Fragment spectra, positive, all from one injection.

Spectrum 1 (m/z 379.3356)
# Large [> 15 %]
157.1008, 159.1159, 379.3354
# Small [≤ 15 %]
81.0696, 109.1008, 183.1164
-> Ion formula C28H43+; adduct and structure open. (p = 0.95). Eluted at 18.3 min.
Annotated peaks: 81.0696 C6H9+ | 109.1008 C8H13+ | 157.1008 C12H13+ | 159.1159 C12H15+ | 183.1164 C14H15+ | 379.3354 precursor

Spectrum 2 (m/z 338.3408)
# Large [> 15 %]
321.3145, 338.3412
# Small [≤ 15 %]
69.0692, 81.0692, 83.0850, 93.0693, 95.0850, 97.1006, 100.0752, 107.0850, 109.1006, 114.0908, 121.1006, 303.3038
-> C22H44NO+; most likely C22H43NO as [M+H]+. No structure assigned. (p = 0.97). Eluted at 18.9 min.
Annotated peaks: 69.0692 C5H9+ | 81.0692 C6H9+ | 83.0850 C6H11+ | 93.0693 C7H9+ | 95.0850 C7H11+ | 97.1006 C7H13+ | 100.0752 C5H10NO+ | 107.0850 C8H11+ | 109.1006 C8H13+ | 114.0908 C6H12NO+ | 121.1006 C9H13+ | 303.3038 C22H39+ | 321.3145 C22H41O+ | 338.3412 precursor

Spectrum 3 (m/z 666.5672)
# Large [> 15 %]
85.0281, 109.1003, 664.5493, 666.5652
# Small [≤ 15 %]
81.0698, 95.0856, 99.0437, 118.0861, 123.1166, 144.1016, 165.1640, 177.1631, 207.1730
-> Level 4: C40H76NO6+. Eluted at 21.3 min.
Annotated peaks: 81.0698 C6H9+ | 85.0281 C4H5O2+ | 95.0856 C7H11+ | 99.0437 C5H7O2+ | 109.1003 C8H13+ | 123.1166 C9H15+ | 165.1640 C12H21+ | 177.1631 C13H21+ | 207.1730 C14H23O+ | 666.5652 precursor

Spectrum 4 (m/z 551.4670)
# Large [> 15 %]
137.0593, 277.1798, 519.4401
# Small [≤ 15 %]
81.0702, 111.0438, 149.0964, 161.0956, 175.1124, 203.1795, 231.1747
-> Level 4: C34H63O5+. Eluted at 22.1 min.
Annotated peaks: 111.0438 C6H7O2+ | 137.0593 C8H9O2+ | 175.1124 C12H15O+ | 203.1795 C15H23+ | 231.1747 C16H23O+ | 277.1798 C17H25O3+ | 519.4401 C33H59O4+

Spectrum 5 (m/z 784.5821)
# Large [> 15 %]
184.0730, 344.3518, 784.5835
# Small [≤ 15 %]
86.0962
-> C44H83NO8P+; most likely C44H82NO8P as [M+H]+. No structure assigned. (p = 0.91). Eluted at 17.9 min.
Annotated peaks: 184.0730 C5H15NO4P+ | 344.3518 C21H46NO2+ | 784.5835 precursor

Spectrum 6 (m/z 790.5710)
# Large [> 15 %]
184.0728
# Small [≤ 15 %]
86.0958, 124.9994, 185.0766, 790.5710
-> Level 3: PC O-38:7 | C46H80NO7P | [M+H]+. Eluted at 19.4 min.
Annotated peaks: 184.0728 C5H15NO4P+ | 790.5710 precursor

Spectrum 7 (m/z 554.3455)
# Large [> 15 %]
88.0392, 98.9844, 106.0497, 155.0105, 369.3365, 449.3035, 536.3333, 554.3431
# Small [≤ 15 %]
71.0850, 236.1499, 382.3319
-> [M+H]+ of LPS 20:0, C26H52NO9P. (p = 0.91). Eluted at 15.0 min.
Annotated peaks: 71.0850 C5H11+ | 88.0392 C3H6NO2+ | 98.9844 H4O4P+ | 106.0497 C3H8NO3+ | 155.0105 C3H8O5P+ | 236.1499 C10H22NO5+ | 369.3365 C23H45O3+ | 382.3319 C23H44NO3+ | 449.3035 C23H46O6P+ | 536.3333 C26H51NO8P+ | 554.3431 precursor

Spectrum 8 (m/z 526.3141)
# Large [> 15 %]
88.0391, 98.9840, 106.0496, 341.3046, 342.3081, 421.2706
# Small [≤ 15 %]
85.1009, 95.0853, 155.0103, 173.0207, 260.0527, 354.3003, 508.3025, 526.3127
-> Ion formula C24H49NO9P+; adduct and structure open. (p = 1.00). Eluted at 13.5 min.
Annotated peaks: 85.1009 C6H13+ | 88.0391 C3H6NO2+ | 95.0853 C7H11+ | 98.9840 H4O4P+ | 106.0496 C3H8NO3+ | 155.0103 C3H8O5P+ | 173.0207 C3H10O6P+ | 260.0527 C6H15NO8P+ | 341.3046 C21H41O3+ | 354.3003 C21H40NO3+ | 421.2706 C21H42O6P+ | 508.3025 C24H47NO8P+ | 526.3127 precursor

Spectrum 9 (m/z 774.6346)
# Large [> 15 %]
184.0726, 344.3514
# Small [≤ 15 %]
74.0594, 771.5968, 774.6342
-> Lipid: PC O-36:1 (C44H88NO7P, [M+H]+). Sum composition; the individual chains are not resolved. Eluted at 18.4 min.
Annotated peaks: 184.0726 C5H15NO4P+ | 344.3514 C21H46NO2+ | 774.6342 precursor

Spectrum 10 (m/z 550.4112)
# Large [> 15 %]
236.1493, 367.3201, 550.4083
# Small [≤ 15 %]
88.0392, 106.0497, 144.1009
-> Fragments are those of a lyso-DGTS or lyso-DGTA betaine lipid. Mass fits LDGTS 22:4, C32H55NO6, as [M+H]+. Eluted at 13.9 min.
Annotated peaks: 88.0392 C3H6NO2+ | 106.0497 C3H8NO3+ | 144.1009 C7H14NO2+ | 236.1493 C10H22NO5+ | 367.3201 C23H43O3+ | 550.4083 precursor

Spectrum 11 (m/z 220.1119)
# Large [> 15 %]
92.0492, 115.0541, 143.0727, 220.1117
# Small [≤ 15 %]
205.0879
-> C16H14N+; most likely C16H13N as [M+H]+. No structure assigned. (p = 0.99). Eluted at 12.8 min.
Possible structures for C16H13N [M+H]+ (probability): N-Phenyl-1-naphthylamine, c1ccc(Nc2cccc3ccccc23)cc1, p=0.30 | N-Phenyl-2-naphthylamine, c1ccc(Nc2ccc3ccccc3c2)cc1, p=0.30 | none of these, p=0.40
Annotated peaks: 92.0492 C6H6N+ | 115.0541 C9H7+ | 143.0727 C10H9N+• | 205.0879 C15H11N+• | 220.1117 precursor

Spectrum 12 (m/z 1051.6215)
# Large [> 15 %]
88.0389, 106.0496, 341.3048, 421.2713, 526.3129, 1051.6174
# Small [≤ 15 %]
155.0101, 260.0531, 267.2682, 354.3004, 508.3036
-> Ion formula C48H97N2O18P2+; adduct and structure open. (p = 0.95). Eluted at 13.5 min.
Annotated peaks: 88.0389 C3H6NO2+ | 106.0496 C3H8NO3+ | 155.0101 C3H8O5P+ | 260.0531 C6H15NO8P+ | 341.3048 C21H41O3+ | 354.3004 C21H40NO3+ | 1051.6174 precursor

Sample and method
Sample origin: Orbicella faveolata
Acquired on: impact II
Preparation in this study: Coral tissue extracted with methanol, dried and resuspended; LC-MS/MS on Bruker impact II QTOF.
Time: Fall
Material: coral tissue extract
Health: healthy (SCTLD absent)
Setting: Sand
Project: Orbicella faveolata Coral Study (NSU Summer and Fall samples)
